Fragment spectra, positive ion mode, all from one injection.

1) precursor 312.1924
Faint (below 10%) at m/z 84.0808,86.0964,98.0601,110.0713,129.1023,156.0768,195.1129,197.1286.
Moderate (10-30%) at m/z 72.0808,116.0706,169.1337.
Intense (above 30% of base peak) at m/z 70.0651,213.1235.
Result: Fragments: 213.1235 C10H17N2O3+, 70.0651 C4H8N+. Level 2: Val-pro-pro | C15H25N3O4 | [M+H]+ | CC(C)C(N)C(=O)N1CCCC1C(=O)N1CCCC1C(=O)O. Class: Organic Polymers > Polypeptides. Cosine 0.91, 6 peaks. Elutes at 82 s.

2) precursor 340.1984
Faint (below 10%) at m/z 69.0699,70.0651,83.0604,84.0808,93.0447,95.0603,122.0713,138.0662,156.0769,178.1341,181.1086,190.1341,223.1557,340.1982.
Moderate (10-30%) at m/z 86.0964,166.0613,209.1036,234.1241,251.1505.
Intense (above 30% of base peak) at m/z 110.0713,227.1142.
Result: Peaks explained: 251.1505 C12H19N4O2+, 227.1142 C9H15N4O3+, 166.0613 C7H8N3O2+, 110.0713 C5H8N3+. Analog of Histidinyl-Isoleucine (CCC(C)C(NC(=O)C(N)Cc1cnc[nH]1)C(=O)O); mass difference +71.0371, +C3H5NO. So [M+H]+ of C15H25N5O4. Suggests an alanine-size residue added. The link is tentative. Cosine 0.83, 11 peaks. Elutes at 71 s.

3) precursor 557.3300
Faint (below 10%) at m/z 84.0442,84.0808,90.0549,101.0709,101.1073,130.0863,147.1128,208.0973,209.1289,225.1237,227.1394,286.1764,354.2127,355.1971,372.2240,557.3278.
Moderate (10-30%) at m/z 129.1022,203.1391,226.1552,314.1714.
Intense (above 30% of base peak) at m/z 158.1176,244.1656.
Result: Ion C25H45N6O8+, likely [M+H]+ of C25H44N6O8; structure open. Elutes at 90 s.

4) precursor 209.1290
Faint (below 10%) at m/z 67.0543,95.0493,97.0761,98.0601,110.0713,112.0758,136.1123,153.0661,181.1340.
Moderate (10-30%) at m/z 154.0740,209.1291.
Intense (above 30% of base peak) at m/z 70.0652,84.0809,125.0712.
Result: Assigned ions: 181.1340 C10H17N2O+, 125.0712 C6H9N2O+, 112.0758 C6H10NO+, 98.0601 C5H8NO+, 84.0809 C5H10N+, 70.0652 C4H8N+. Composition C11H17N2O2+; not identified further. Likely class: Carboxylic acids and derivatives. May be an in-source fragment. Elutes at 66 s.

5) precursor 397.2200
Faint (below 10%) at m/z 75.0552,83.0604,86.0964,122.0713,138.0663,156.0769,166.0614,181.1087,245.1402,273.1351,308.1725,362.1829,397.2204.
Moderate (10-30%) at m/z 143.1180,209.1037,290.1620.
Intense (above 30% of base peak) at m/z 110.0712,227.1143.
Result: Ion C17H29N6O5+, likely [M+H]+ of C17H28N6O5; structure open. Elutes at 92 s.
Ranked candidates for C17H28N6O5 [M+H]+: 12% CC(C)CC(NC(=O)CN)C(=O)NC(Cc1cnc[nH]1)C(=O)NC(C)C(=O)O (in silico); 10% CCC(C)C(NC(=O)CN)C(=O)NC(Cc1cnc[nH]1)C(=O)NC(C)C(=O)O (in silico); 78% something else

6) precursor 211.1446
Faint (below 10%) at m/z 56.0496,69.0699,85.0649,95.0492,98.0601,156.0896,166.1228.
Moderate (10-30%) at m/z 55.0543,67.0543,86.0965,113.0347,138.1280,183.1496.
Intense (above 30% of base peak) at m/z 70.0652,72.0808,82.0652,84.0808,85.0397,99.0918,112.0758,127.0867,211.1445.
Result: Composition C11H19N2O2+; not identified further. Elutes at 73 s.

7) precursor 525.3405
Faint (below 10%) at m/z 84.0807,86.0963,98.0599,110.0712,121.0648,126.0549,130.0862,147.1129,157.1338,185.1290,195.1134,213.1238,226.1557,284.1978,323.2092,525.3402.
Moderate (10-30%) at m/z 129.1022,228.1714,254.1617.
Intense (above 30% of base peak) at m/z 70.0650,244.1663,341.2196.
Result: Ion C25H45N6O6+, likely [M+H]+ of C25H44N6O6; structure open. Likely class: Polypeptides. Elutes at 68 s.
Ranked candidates for C25H44N6O6 [M+H]+: 15% CCC(C)C(NC(=O)C(C)N)C(=O)N1CCCC1C(=O)N1CCCC1C(=O)NC(CCCCN)C(=O)O (in silico); 9% CC(C)CC(NC(=O)C(C)N)C(=O)N1CCCC1C(=O)N1CCCC1C(=O)NC(CCCCN)C(=O)O (in silico); 76% something else

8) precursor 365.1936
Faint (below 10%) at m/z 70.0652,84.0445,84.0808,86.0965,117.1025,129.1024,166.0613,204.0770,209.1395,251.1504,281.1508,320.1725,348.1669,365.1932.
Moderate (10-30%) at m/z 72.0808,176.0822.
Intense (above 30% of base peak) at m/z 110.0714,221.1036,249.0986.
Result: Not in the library, but it fragments like Thyrotropin releasing hormone (N=C(O)C1CCCN1C(=O)C(Cc1cnc[nH]1)N=C(O)C1CCC(O)=N1) offset by +2.0157 = +H2. Likely C16H24N6O4, observed as [M+H]+. Most simply two more hydrogens (a reduced form), position undetermined. The scaffold is a hypothesis. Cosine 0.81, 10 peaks. Elutes at 86 s.

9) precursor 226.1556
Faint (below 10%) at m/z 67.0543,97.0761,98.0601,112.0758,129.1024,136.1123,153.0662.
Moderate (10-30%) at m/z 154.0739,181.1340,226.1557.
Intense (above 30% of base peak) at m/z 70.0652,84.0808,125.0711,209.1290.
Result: Composition C11H20N3O2+; not identified further. Likely class: Carboxylic acids and derivatives. Elutes at 66 s.

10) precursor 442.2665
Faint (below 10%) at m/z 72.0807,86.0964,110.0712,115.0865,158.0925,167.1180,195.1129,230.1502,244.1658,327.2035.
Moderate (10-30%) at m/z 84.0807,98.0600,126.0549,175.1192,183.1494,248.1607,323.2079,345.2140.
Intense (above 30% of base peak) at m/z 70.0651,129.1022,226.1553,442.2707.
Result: Ion C20H36N5O6+, likely [M+H]+ of C20H35N5O6; structure open. Likely class: Polypeptides. Elutes at 91 s.
Ranked candidates for C20H35N5O6 [M+H]+: 21% CC(O)C(NC(=O)C(CCCCN)NC(=O)C1CCCN1C(=O)C1CCCN1)C(=O)O (in silico); 79% something else

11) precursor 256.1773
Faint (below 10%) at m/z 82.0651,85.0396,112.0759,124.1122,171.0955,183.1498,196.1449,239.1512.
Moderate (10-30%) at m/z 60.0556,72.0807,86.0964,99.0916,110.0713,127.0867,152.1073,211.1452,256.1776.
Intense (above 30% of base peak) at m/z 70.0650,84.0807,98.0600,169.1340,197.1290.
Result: Ion C11H22N5O2+, likely [M+H]+ of C11H21N5O2; structure open. Elutes at 90 s.
Ranked candidates for C11H21N5O2 [M+H]+: 20% CC(C)C1NC(=O)C(CCCNC(=N)N)NC1=O (in silico); 80% something else

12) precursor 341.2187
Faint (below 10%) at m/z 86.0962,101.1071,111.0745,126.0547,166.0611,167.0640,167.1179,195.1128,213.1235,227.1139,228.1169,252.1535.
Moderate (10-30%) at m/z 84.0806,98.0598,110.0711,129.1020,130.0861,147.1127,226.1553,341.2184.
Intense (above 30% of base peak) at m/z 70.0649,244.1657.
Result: [M+H]+, C16H28N4O4, NCCCCC(NC(=O)C1CCCN1C(=O)C1CCCN1)C(=O)O, prolylprolyllysine [level 2] Isomers are not excluded. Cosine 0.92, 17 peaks. May be an in-source fragment of scan 7. Elutes at 71 s.

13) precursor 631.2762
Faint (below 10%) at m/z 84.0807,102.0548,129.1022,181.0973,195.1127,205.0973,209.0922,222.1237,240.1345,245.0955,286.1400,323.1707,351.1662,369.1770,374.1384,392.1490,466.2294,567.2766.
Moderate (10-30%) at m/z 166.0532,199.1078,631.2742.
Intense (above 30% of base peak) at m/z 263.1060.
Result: Peaks explained: 240.1345 C11H18N3O3+, 199.1078 C9H15N2O3+, 166.0532 C5H12NO3S+, 129.1022 C6H13N2O+. Ion C26H43N6O10S+, likely [M+H]+ of C26H42N6O10S; structure open. Elutes at 78 s.
Ranked candidates for C26H42N6O10S [M+H]+: 21% CS(=O)CCC(NC(=O)C1CCCN1C(=O)C(CCC(=O)O)NC(=O)C(CCCCN)NC(=O)C1CCC(=O)N1)C(=O)O (in silico); 79% something else

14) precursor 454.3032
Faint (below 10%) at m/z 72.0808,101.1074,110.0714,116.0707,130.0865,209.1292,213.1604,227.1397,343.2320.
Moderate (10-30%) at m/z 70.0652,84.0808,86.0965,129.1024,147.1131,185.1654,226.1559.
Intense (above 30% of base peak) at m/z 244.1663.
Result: Peaks explained: 244.1663 C11H22N3O3+, 226.1559 C11H20N3O2+, 129.1024 C6H13N2O+, 70.0652 C4H8N+. Composition C22H40N5O5+; not identified further. Likely class: Polypeptides. Elutes at 86 s.

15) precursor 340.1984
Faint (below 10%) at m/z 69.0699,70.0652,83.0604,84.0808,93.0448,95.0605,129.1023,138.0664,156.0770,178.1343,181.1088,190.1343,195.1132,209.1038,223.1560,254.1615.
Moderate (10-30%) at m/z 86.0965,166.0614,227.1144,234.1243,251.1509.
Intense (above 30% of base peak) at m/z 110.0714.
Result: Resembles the [M+H]+ spectrum of Histidinyl-Isoleucine (CCC(C)C(NC(=O)C(N)Cc1cnc[nH]1)C(=O)O, m/z 269.1608); the precursor differs by +C3H5NO. Ion C15H26N5O4+, neutral C15H25N5O4. Most simply an alanine-size residue added, position undetermined. The formula is firmer than the structure. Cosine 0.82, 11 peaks. Elutes at 93 s.

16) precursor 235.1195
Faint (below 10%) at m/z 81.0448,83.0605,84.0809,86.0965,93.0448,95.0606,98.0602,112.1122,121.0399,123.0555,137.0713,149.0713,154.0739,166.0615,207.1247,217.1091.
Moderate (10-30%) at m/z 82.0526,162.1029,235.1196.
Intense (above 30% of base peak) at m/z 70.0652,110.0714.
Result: [M+H]+ of Cyclo(his-pro) (C11H14N4O2); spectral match. O=C1NC(Cc2cnc[nH]2)C(=O)N2CCCC12 Isomers are not excluded. Belongs to Organic acids and derivatives > Carboxylic acids and derivatives. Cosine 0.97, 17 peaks. Elutes at 90 s.

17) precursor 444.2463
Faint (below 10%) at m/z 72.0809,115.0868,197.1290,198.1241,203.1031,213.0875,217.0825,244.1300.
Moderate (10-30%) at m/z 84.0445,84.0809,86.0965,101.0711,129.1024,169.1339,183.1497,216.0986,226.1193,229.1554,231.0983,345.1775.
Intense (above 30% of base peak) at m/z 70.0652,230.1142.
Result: Peaks explained: 230.1142 C9H16N3O4+, 70.0652 C4H8N+. Ion C19H34N5O7+, likely [M+H]+ of C19H33N5O7; structure open. Elutes at 87 s.
Ranked candidates for C19H33N5O7 [M+H]+: 12% CC(C)C(N)C(=O)N1CCCC1C(=O)NC(CCC(N)=O)C(=O)NC(C(=O)O)C(C)O (in silico); 88% something else

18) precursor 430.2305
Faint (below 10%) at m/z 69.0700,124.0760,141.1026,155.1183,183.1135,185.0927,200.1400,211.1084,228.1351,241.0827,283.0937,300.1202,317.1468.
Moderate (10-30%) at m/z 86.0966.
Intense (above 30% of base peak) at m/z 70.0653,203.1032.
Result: Ion C18H32N5O7+, likely [M+H]+ of C18H31N5O7; structure open. Likely class: Polypeptides. Elutes at 60 s.
Ranked candidates for C18H31N5O7 [M+H]+: 14% CCC(C)C(N)C(=O)NC(CC(N)=O)C(=O)N1CCCC1C(=O)NC(CO)C(=O)O (in silico); 86% something else

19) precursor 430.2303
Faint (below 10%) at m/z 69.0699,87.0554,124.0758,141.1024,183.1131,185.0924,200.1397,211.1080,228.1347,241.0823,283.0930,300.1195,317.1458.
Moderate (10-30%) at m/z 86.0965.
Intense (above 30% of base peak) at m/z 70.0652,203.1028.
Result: Fragment formulas: 283.0930 C12H15N2O6+, 228.1347 C10H18N3O3+, 203.1028 C8H15N2O4+, 183.1131 C9H15N2O2+, 86.0965 C5H12N+, 70.0652 C4H8N+. Ion C18H32N5O7+, likely [M+H]+ of C18H31N5O7; structure open. Likely class: Polypeptides. Elutes at 81 s.
Ranked candidates for C18H31N5O7 [M+H]+: 14% CCC(C)C(N)C(=O)NC(CC(N)=O)C(=O)N1CCCC1C(=O)NC(CO)C(=O)O (in silico); 86% something else

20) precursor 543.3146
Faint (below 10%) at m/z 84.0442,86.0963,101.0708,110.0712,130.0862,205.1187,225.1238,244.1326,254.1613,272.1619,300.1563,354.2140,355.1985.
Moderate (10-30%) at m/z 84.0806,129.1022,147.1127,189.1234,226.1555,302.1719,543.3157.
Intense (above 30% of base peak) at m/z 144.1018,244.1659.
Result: Ion C24H43N6O8+, likely [M+H]+ of C24H42N6O8; structure open. Elutes at 76 s.

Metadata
Organism: Escherichia coli
Instrument: Orbitrap ID-X
Study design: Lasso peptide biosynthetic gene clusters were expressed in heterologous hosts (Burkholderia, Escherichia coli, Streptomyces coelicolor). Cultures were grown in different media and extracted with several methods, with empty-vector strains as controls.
Method: Orbitrap ID-X LC-MS/MS
Medium: LB
Extract: XAD resin
Dataset: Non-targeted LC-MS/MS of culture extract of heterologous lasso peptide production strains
